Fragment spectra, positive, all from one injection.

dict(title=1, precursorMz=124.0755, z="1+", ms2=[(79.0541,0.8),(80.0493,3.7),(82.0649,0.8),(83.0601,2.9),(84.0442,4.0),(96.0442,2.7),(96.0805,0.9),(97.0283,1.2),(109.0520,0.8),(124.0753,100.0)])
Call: Composition C7H10NO+; not identified further. Confidence 0.99. It comes off at 25 s.
Peak assignments: 79.0541 = C6H7+ (CH3NO lost); 80.0493 = C5H6N+ (C2H4O lost); 82.0649 = C5H8N+ (C2H2O lost); 84.0442 = C4H6NO+ (C3H4 lost); 96.0442 = C5H6NO+ (C2H4 lost); 96.0805 = C6H10N+ (CO lost); 109.0520 = C6H7NO+•; 124.0753 = C7H10NO+ precursor

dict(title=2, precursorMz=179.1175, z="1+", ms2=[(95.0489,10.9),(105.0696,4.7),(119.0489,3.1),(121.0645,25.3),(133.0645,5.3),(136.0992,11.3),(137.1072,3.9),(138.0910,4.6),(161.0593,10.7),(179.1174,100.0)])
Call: Composition C10H15N2O+; not identified further. Confidence 1.00. It comes off at 140 s.
Peak assignments: 95.0489 = C6H7O+ (C4H8N2 lost); 105.0696 = C8H9+ (C2H6N2O lost); 119.0489 = C8H7O+ (C2H8N2 lost); 121.0645 = C8H9O+ (C2H6N2 lost); 133.0645 = C9H9O+ (CH6N2 lost); 136.0992 = C8H12N2+•; 137.1072 = C8H13N2+ (C2H2O lost); 138.0910 = C8H12NO+ (C2H3N lost); 179.1174 = C10H15N2O+ precursor

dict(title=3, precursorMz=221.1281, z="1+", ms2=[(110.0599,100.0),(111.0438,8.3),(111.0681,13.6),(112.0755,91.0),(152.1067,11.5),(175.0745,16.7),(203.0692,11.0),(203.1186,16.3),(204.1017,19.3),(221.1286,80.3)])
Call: Composition C12H17N2O2+; not identified further. Confidence 0.96. It comes off at 50 s.
Peak assignments: 110.0599 = C6H8NO+; 111.0438 = C6H7O2+; 112.0755 = C6H10NO+; 152.1067 = C9H14NO+ (C3H3NO lost); 175.0745 = C11H11O2+ (CH6N2 lost); 204.1017 = C12H14NO2+ (NH3 lost); 221.1286 = C12H17N2O2+ precursor

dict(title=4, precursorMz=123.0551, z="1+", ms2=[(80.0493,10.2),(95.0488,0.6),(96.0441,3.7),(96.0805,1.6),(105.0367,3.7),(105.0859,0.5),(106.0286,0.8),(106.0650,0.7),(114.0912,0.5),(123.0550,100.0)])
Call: Best structure, with high confidence: Nicotinamide, NC(=O)c1cccnc1 (C6H6N2O, [M+H]+). Confidence 0.93. It comes off at 15 s.
Peak assignments: 80.0493 = C5H6N+ (HNCO lost); 96.0441 = C5H6NO+ (HCN lost); 106.0286 = C6H4NO+ (NH3 lost); 123.0550 = C6H7N2O+ precursor
Possible structures for C6H6N2O [M+H]+ (probability): Nicotinamide, NC(=O)c1cccnc1, p=93%; not listed, p=7%

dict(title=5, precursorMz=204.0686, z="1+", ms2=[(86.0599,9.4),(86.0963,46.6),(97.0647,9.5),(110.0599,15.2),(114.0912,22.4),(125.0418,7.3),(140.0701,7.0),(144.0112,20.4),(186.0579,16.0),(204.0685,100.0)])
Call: Ion formula probably C8H14NO3S+. Confidence 0.83. It comes off at 29 s.
Peak assignments: 86.0599 = C4H8NO+; 86.0963 = C5H12N+; 97.0647 = C6H9O+; 110.0599 = C6H8NO+ (C2H6O2S lost); 114.0912 = C6H12NO+ (C2H2O2S lost); 125.0418 = C7H9S+ (CH5NO3 lost); 140.0701 = C7H10NO2+ (CH4OS lost); 144.0112 = C5H6NO2S+ (C3H8O lost); 186.0579 = C8H12NO2S+ (H2O lost); 204.0685 = C8H14NO3S+ precursor

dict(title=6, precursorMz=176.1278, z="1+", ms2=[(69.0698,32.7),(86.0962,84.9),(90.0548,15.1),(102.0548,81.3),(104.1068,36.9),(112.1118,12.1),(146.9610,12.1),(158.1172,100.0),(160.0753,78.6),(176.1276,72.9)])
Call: C8H18NO3+; most likely C8H17NO3 as [M+H]+. No structure assigned. Confidence 0.99. It comes off at 35 s.
Peak assignments: 69.0698 = C5H9+; 86.0962 = C5H12N+ (C3H6O3 lost); 90.0548 = C3H8NO2+ (C5H10O lost); 102.0548 = C4H8NO2+ (C4H10O lost); 104.1068 = C5H14NO+ (C3H4O2 lost); 112.1118 = C7H14N+ (CH2O2 + H2O lost); 158.1172 = C8H16NO2+ (H2O lost); 176.1276 = C8H18NO3+ precursor

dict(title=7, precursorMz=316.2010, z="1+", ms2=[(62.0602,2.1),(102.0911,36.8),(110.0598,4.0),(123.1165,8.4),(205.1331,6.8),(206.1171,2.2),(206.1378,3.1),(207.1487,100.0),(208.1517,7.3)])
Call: Ion formula probably C18H26N3O2+. Confidence 0.63. It comes off at 140 s.
Peak assignments: 102.0911 = C5H12NO+; 110.0598 = C6H8NO+; 123.1165 = C9H15+; 205.1331 = C12H17N2O+; 207.1487 = C12H19N2O+

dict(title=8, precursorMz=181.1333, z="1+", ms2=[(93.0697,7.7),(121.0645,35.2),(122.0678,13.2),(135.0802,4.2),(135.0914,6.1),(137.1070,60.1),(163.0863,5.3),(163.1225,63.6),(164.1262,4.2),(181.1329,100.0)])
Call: Composition C10H17N2O+; not identified further. Confidence 0.99. It comes off at 137 s.
Peak assignments: 93.0697 = C7H9+ (C3H8N2O lost); 121.0645 = C8H9O+ (C2H8N2 lost); 135.0802 = C9H11O+ (CH6N2 lost); 135.0914 = C8H11N2+ (C2H6O lost); 137.1070 = C8H13N2+ (C2H4O lost); 163.1225 = C10H15N2+ (H2O lost); 181.1329 = C10H17N2O+ precursor

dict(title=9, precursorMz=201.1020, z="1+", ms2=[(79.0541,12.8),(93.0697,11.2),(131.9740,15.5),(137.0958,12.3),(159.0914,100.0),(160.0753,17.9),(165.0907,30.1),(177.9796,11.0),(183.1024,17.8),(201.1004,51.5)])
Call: Composition C12H13N2O+; not identified further. Confidence 0.99. It comes off at 124 s.
Peak assignments: 79.0541 = C6H7+; 93.0697 = C7H9+; 159.0914 = C10H11N2+ (C2H2O lost); 160.0753 = C10H10NO+ (C2H3N lost); 201.1004 = C12H13N2O+ precursor

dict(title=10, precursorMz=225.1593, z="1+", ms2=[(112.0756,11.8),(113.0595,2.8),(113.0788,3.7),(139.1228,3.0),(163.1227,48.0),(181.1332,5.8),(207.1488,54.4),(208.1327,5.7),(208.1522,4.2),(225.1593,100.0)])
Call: Composition C12H21N2O2+; not identified further. Confidence 0.99. It comes off at 148 s.
Peak assignments: 112.0756 = C6H10NO+; 113.0595 = C6H9O2+; 139.1228 = C8H15N2+ (C4H6O2 lost); 163.1227 = C10H15N2+ (C2H6O2 lost); 181.1332 = C10H17N2O+ (C2H4O lost); 207.1488 = C12H19N2O+ (H2O lost); 208.1327 = C12H18NO2+ (NH3 lost); 225.1593 = C12H21N2O2+ precursor

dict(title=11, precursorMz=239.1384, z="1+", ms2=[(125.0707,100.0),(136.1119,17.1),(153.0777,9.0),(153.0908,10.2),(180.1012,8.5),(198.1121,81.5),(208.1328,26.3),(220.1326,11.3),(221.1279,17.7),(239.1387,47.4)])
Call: Composition C12H19N2O3+; not identified further. Confidence 0.99. It comes off at 81 s.
Peak assignments: 125.0707 = C6H9N2O+; 136.1119 = C9H14N+; 153.0908 = C9H13O2+ (C3H6N2O lost); 180.1012 = C10H14NO2+ (C2H5NO lost); 198.1121 = C10H16NO3+ (C2H3N lost); 221.1279 = C12H17N2O2+ (H2O lost); 239.1387 = C12H19N2O3+ precursor

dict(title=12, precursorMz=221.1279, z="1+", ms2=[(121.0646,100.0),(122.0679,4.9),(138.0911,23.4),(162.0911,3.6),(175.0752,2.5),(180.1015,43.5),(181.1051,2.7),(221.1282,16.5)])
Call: Composition C12H17N2O2+; not identified further. Confidence 1.00. It comes off at 94 s.
Peak assignments: 121.0646 = C8H9O+; 138.0911 = C8H12NO+ (C4H5NO lost); 180.1015 = C10H14NO2+ (C2H3N lost); 221.1282 = C12H17N2O2+ precursor

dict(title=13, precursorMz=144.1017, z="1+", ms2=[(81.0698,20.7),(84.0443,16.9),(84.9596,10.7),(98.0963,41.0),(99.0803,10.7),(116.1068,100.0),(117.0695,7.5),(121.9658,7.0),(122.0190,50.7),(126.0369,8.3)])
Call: Composition C7H14NO2+; not identified further. Confidence 1.00. It comes off at 97 s.
Peak assignments: 81.0698 = C6H9+ (CH5NO2 lost); 84.0443 = C4H6NO+ (C3H8O lost); 98.0963 = C6H12N+ (CH2O2 lost); 99.0803 = C6H11O+ (CH3NO lost); 116.1068 = C6H14NO+ (CO lost)

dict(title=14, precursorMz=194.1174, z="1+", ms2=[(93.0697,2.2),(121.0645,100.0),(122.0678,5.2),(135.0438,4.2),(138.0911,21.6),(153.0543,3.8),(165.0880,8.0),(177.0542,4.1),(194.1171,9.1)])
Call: C11H16NO2+; most likely C11H15NO2 as [M+H]+. No structure assigned. Confidence 0.95. It comes off at 150 s.
Peak assignments: 121.0645 = C8H9O+ (C3H7NO lost); 135.0438 = C8H7O2+ (C3H9N lost); 138.0911 = C8H12NO+ (C3H4O lost); 194.1171 = C11H16NO2+ precursor
Possible structures for C11H15NO2 [M+H]+ (probability): N-[2-(4-hydroxyphenyl)ethyl]propanamide, CCC(=O)NCCc1ccc(O)cc1, p=47%; not listed, p=53%

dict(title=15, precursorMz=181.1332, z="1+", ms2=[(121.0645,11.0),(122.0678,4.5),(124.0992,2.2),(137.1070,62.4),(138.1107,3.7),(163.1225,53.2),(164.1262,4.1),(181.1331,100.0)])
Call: C10H17N2O+; most likely C10H16N2O as [M+H]+. No structure assigned. Confidence 0.79. It comes off at 105 s.
Peak assignments: 121.0645 = C8H9O+ (C2H8N2 lost); 137.1070 = C8H13N2+ (C2H4O lost); 163.1225 = C10H15N2+ (H2O lost); 181.1331 = C10H17N2O+ precursor

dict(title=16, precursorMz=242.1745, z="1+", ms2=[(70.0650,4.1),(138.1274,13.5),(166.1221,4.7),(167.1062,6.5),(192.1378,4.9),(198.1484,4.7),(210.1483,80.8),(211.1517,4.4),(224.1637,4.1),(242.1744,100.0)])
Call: Composition C13H24NO3+; not identified further. Confidence 1.00. It comes off at 72 s.
Peak assignments: 70.0650 = C4H8N+; 138.1274 = C9H16N+; 166.1221 = C10H16NO+ (C3H8O2 lost); 167.1062 = C10H15O2+ (C3H9NO lost); 192.1378 = C12H18NO+ (CH6O2 lost); 198.1484 = C11H20NO2+ (C2H4O lost); 210.1483 = C12H20NO2+ (CH4O lost); 224.1637 = C13H22NO2+ (H2O lost); 242.1744 = C13H24NO3+ precursor

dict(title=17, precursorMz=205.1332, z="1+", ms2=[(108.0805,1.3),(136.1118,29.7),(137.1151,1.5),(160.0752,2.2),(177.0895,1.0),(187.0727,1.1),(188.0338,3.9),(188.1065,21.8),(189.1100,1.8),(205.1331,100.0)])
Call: Composition C12H17N2O+; not identified further. Confidence 0.99. It comes off at 110 s.
Peak assignments: 108.0805 = C7H10N+ (C5H7NO lost); 136.1118 = C9H14N+ (C3H3NO lost); 160.0752 = C10H10NO+ (C2H7N lost); 188.1065 = C12H14NO+ (NH3 lost); 205.1331 = C12H17N2O+ precursor

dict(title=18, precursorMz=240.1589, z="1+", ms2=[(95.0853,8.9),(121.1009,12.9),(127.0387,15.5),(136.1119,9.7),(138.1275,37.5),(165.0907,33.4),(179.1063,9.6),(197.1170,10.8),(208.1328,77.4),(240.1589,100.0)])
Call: Composition C13H22NO3+; not identified further. Confidence 0.99. It comes off at 39 s.
Peak assignments: 95.0853 = C7H11+; 121.1009 = C9H13+; 127.0387 = C6H7O3+; 136.1119 = C9H14N+; 138.1275 = C9H16N+; 165.0907 = C10H13O2+ (C3H9NO lost); 179.1063 = C11H15O2+ (C2H7NO lost); 197.1170 = C11H17O3+ (C2H5N lost); 208.1328 = C12H18NO2+ (CH4O lost); 240.1589 = C13H22NO3+ precursor

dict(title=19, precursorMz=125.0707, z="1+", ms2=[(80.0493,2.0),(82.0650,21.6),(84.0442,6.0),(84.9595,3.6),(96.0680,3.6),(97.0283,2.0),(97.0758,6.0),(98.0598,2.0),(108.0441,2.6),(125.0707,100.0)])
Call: Composition C6H9N2O+; not identified further. Confidence 1.00. It comes off at 35 s.
Peak assignments: 80.0493 = C5H6N+ (CH3NO lost); 82.0650 = C5H8N+ (HNCO lost); 84.0442 = C4H6NO+ (C2H3N lost); 97.0758 = C5H9N2+ (CO lost); 98.0598 = C5H8NO+ (HCN lost); 108.0441 = C6H6NO+ (NH3 lost); 125.0707 = C6H9N2O+ precursor

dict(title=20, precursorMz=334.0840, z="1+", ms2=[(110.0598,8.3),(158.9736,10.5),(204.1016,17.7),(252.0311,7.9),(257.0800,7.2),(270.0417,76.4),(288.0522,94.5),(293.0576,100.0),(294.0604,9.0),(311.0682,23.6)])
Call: Not annotated. It comes off at 72 s.

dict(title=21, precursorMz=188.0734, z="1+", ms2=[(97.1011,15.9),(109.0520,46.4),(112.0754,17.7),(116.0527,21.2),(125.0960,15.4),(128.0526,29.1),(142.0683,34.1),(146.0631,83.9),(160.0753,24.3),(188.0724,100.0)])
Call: Composition C8H14NO2S+; not identified further. Confidence 1.00. It comes off at 107 s.
Peak assignments: 97.1011 = C7H13+ (CHNO2S lost); 109.0520 = C6H7NO+•; 112.0754 = C6H10NO+ (C2H4OS lost); 116.0527 = C5H10NS+ (C3H4O2 lost); 125.0960 = C8H13O+ (HNOS lost); 128.0526 = C6H10NS+ (C2H4O2 lost); 142.0683 = C7H12NS+ (CH2O2 lost); 146.0631 = C6H12NOS+ (C2H2O lost); 188.0724 = C8H14NO2S+ precursor

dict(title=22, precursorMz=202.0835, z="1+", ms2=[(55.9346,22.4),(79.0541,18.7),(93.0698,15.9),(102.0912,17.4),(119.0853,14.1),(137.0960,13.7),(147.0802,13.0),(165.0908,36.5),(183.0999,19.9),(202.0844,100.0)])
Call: Composition C10H13NNaO2+; not identified further. Another ion of the same compound would help confirm this. Confidence 0.92. It comes off at 84 s.
Peak assignments: 79.0541 = C6H7+; 93.0698 = C7H9+; 119.0853 = C9H11+ (CH2NNaO2 lost); 137.0960 = C9H13O+ (CNNaO lost); 147.0802 = C10H11O+ (H2NNaO lost); 165.0908 = C10H13O2+ (NNa lost); 202.0844 = C10H13NNaO2+ precursor

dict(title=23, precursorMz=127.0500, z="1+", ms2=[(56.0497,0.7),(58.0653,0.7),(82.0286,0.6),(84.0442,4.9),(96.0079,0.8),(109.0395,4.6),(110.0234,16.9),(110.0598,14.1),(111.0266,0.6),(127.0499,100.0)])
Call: C5H7N2O2+; most likely C5H6N2O2 as [M+H]+. No structure assigned. Confidence 0.94. It comes off at 26 s.
Peak assignments: 56.0497 = C3H6N+ (C2HNO2 lost); 84.0442 = C4H6NO+ (HNCO lost); 96.0079 = C4H2NO2+ (CH5N lost); 109.0395 = C5H5N2O+ (H2O lost); 110.0234 = C5H4NO2+ (NH3 lost); 127.0499 = C5H7N2O2+ precursor
Possible structures for C5H6N2O2 [M+H]+ (probability): Thymine, Cc1cnc(O)nc1O, p=31%; 6-methyl-1H-pyrimidine-2,4-dione, Cc1cc(=O)[nH]c(=O)[nH]1, p=7%; not listed, p=62%

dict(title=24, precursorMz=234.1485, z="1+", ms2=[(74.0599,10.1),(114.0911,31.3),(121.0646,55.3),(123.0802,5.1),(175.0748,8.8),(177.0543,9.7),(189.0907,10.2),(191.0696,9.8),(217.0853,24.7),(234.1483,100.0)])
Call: Composition C14H20NO2+; not identified further. Confidence 0.98. It comes off at 37 s.
Peak assignments: 74.0599 = C3H8NO+; 114.0911 = C6H12NO+; 121.0646 = C8H9O+; 123.0802 = C8H11O+; 175.0748 = C11H11O2+ (C3H9N lost); 189.0907 = C12H13O2+ (C2H7N lost); 234.1483 = C14H20NO2+ precursor

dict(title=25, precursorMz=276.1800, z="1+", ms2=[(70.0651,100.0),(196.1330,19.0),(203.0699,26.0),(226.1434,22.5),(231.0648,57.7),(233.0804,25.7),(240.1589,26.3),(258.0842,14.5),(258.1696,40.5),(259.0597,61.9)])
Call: C13H26NO5+; most likely C13H25NO5 as [M+H]+. No structure assigned. Confidence 0.92. It comes off at 24 s.
Peak assignments: 70.0651 = C4H8N+; 196.1330 = C11H18NO2+ (C2H8O3 lost); 226.1434 = C12H20NO3+ (CH6O2 lost); 240.1589 = C13H22NO3+ (2 H2O lost); 258.1696 = C13H24NO4+ (H2O lost)

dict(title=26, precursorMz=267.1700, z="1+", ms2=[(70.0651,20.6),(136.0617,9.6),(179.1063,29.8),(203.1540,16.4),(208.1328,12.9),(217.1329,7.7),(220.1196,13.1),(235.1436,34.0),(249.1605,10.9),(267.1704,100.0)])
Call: Ion formula probably C14H23N2O3+. Confidence 0.60. It comes off at 141 s.
Peak assignments: 70.0651 = C4H8N+; 179.1063 = C11H15O2+ (C3H8N2O lost); 203.1540 = C13H19N2+ (CH2O2 + H2O lost); 208.1328 = C12H18NO2+ (C2H5NO lost); 217.1329 = C13H17N2O+ (CH6O2 lost); 220.1196 = C12H16N2O2+•; 235.1436 = C13H19N2O2+ (CH4O lost); 267.1704 = C14H23N2O3+ precursor

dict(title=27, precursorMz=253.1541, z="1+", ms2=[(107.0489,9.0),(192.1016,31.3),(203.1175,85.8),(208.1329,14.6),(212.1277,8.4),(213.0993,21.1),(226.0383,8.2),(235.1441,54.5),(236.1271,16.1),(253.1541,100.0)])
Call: Composition C13H21N2O3+; not identified further. Confidence 0.97. It comes off at 79 s.
Peak assignments: 107.0489 = C7H7O+; 192.1016 = C11H14NO2+ (C2H7NO lost); 203.1175 = C12H15N2O+ (CH6O2 lost); 208.1329 = C12H18NO2+ (CH3NO lost); 212.1277 = C11H18NO3+ (C2H3N lost); 235.1441 = C13H19N2O2+ (H2O lost); 236.1271 = C13H18NO3+ (NH3 lost); 253.1541 = C13H21N2O3+ precursor

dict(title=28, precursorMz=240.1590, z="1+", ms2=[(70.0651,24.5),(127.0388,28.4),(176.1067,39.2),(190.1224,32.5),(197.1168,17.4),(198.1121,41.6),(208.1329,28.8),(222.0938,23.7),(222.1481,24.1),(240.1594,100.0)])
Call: Composition C13H22NO3+; not identified further. Confidence 0.99. It comes off at 18 s.
Peak assignments: 70.0651 = C4H8N+; 127.0388 = C6H7O3+; 176.1067 = C11H14NO+ (C2H8O2 lost); 190.1224 = C12H16NO+ (CH6O2 lost); 197.1168 = C11H17O3+ (C2H5N lost); 198.1121 = C10H16NO3+ (C3H6 lost); 208.1329 = C12H18NO2+ (CH4O lost); 222.1481 = C13H20NO2+ (H2O lost); 240.1594 = C13H22NO3+ precursor

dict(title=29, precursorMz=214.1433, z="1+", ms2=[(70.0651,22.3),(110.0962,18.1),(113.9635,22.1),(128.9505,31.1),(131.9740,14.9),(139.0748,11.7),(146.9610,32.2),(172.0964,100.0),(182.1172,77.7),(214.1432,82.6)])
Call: Composition C11H20NO3+; not identified further. Confidence 0.99. It comes off at 22 s.
Peak assignments: 70.0651 = C4H8N+; 110.0962 = C7H12N+; 139.0748 = C8H11O2+ (C3H9NO lost); 172.0964 = C8H14NO3+ (C3H6 lost); 182.1172 = C10H16NO2+ (CH4O lost); 214.1432 = C11H20NO3+ precursor

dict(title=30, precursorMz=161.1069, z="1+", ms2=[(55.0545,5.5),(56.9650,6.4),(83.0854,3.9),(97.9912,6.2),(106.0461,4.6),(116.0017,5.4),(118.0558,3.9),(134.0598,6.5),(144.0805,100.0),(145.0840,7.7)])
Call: C10H13N2+; most likely C10H12N2 as [M+H]+. No structure assigned. Confidence 0.98. It comes off at 67 s.
Peak assignments: 55.0545 = C4H7+; 144.0805 = C10H10N+ (NH3 lost)
Possible structures for C10H12N2 [M+H]+ (probability): Tryptamine, NCCc1c[nH]c2ccccc12, p=15%; Anatabine, C1=CCC(c2cccnc2)NC1, p=5%; (2-methyl-3H-indol-6-yl)methanamine, CC1=Nc2cc(CN)ccc2C1, p=4%; not listed, p=76%

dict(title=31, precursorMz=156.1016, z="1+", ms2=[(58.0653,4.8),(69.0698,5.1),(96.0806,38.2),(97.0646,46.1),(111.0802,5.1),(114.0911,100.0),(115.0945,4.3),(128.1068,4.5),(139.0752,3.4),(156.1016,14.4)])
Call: Level 3: related to the [M+H]+ ion of 2-Acetamidophenol, CC(=O)Nc1ccccc1O, with +H4 (+4.0313 Da). Likely C8H13NO2, observed as [M+H]+. The scaffold is a hypothesis. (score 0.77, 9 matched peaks). It comes off at 79 s.
Peak assignments: 69.0698 = C5H9+ (C3H5NO2 lost); 96.0806 = C6H10N+ (C2H4O2 lost); 97.0646 = C6H9O+ (C2H5NO lost); 114.0911 = C6H12NO+ (C2H2O lost); 156.1016 = C8H14NO2+ precursor

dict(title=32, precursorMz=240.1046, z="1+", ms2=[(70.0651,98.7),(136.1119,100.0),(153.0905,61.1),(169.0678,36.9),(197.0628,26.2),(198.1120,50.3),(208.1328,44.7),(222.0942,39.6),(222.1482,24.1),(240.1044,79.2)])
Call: Ion formula probably C12H18NO2S+. Confidence 0.80. It comes off at 143 s.
Peak assignments: 70.0651 = C4H8N+; 136.1119 = C9H14N+; 153.0905 = C9H13O2+ (C3H5NS lost); 169.0678 = C9H13OS+ (C3H5NO lost); 197.0628 = C10H13O2S+ (C2H5N lost); 208.1328 = C12H18NO2+ (S lost); 222.0942 = C12H16NOS+ (H2O lost); 240.1044 = C12H18NO2S+ precursor

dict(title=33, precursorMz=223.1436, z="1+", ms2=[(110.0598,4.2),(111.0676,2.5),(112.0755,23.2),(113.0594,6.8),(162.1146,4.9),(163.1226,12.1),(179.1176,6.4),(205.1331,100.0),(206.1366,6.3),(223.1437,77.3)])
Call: Composition C12H19N2O2+; not identified further. Confidence 0.94. It comes off at 153 s.
Peak assignments: 110.0598 = C6H8NO+; 112.0755 = C6H10NO+; 113.0594 = C6H9O2+; 163.1226 = C10H15N2+ (C2H4O2 lost); 179.1176 = C10H15N2O+ (C2H4O lost); 205.1331 = C12H17N2O+ (H2O lost); 223.1437 = C12H19N2O2+ precursor

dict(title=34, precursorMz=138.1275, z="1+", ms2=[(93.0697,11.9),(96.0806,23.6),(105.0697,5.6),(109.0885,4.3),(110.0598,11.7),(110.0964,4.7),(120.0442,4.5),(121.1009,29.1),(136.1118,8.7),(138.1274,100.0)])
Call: Composition C9H16N+; not identified further. Confidence 1.00. It comes off at 34 s.
Peak assignments: 93.0697 = C7H9+ (C2H7N lost); 96.0806 = C6H10N+ (C3H6 lost); 110.0964 = C7H12N+ (C2H4 lost); 121.1009 = C9H13+ (NH3 lost); 138.1274 = C9H16N+ precursor

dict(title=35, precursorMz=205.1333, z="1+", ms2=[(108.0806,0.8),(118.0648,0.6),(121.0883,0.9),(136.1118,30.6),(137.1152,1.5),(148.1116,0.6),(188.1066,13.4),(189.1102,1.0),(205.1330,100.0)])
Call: Composition C12H17N2O+; not identified further. Confidence 0.99. It comes off at 141 s.
Peak assignments: 136.1118 = C9H14N+ (C3H3NO lost); 188.1066 = C12H14NO+ (NH3 lost); 205.1330 = C12H17N2O+ precursor

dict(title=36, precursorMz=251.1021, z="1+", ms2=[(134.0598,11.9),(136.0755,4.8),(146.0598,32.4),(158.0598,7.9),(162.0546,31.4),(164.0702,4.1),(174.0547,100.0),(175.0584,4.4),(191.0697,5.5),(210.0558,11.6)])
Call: Composition C12H15N2O4+; not identified further. Confidence 0.99. It comes off at 64 s.
Peak assignments: 134.0598 = C8H8NO+; 136.0755 = C8H10NO+; 146.0598 = C9H8NO+; 158.0598 = C10H8NO+ (C2H7NO3 lost); 162.0546 = C9H8NO2+ (C3H7NO2 lost); 164.0702 = C9H10NO2+ (C3H5NO2 lost); 174.0547 = C10H8NO2+ (C2H7NO2 lost); 191.0697 = C11H11O3+ (CH4N2O lost)

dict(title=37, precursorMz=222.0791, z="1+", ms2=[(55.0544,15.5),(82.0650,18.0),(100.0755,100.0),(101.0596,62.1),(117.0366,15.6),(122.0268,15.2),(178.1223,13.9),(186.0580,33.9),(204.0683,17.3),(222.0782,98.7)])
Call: C8H16NO4S+; most likely C8H15NO4S as [M+H]+. No structure assigned. Confidence 0.95. It comes off at 39 s.
Peak assignments: 55.0544 = C4H7+; 82.0650 = C5H8N+; 100.0755 = C5H10NO+; 101.0596 = C5H9O2+; 117.0366 = C5H9OS+; 122.0268 = C3H8NO2S+; 186.0580 = C8H12NO2S+ (2 H2O lost); 204.0683 = C8H14NO3S+ (H2O lost); 222.0782 = C8H16NO4S+ precursor
Possible structures for C8H15NO4S [M+H]+ (probability): 5-[[(1R)-1-carboxy-2-sulfanylethyl]amino]pentanoic acid, O=C(O)CCCCNC(CS)C(=O)O, p=15%; not listed, p=85%

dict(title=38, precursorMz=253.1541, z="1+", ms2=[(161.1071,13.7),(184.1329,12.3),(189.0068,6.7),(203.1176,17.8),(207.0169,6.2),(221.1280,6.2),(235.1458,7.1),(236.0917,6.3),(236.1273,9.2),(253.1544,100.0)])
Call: Composition C13H21N2O3+; not identified further. Confidence 0.96. It comes off at 41 s.
Peak assignments: 161.1071 = C10H13N2+ (C3H8O3 lost); 184.1329 = C10H18NO2+ (C3H3NO lost); 203.1176 = C12H15N2O+ (CH6O2 lost); 221.1280 = C12H17N2O2+ (CH4O lost); 236.1273 = C13H18NO3+ (NH3 lost); 253.1544 = C13H21N2O3+ precursor

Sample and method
Source: Alternaria
Mass spectrometer: Q Exactive
Material: fungal culture extract
Method: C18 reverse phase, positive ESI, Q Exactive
Extract: ethyl acetate
Time: 3 weeks
Title: Chemical and Genetic Fungal Diversity
Tags: LCMS, ALTERNARIA
Repository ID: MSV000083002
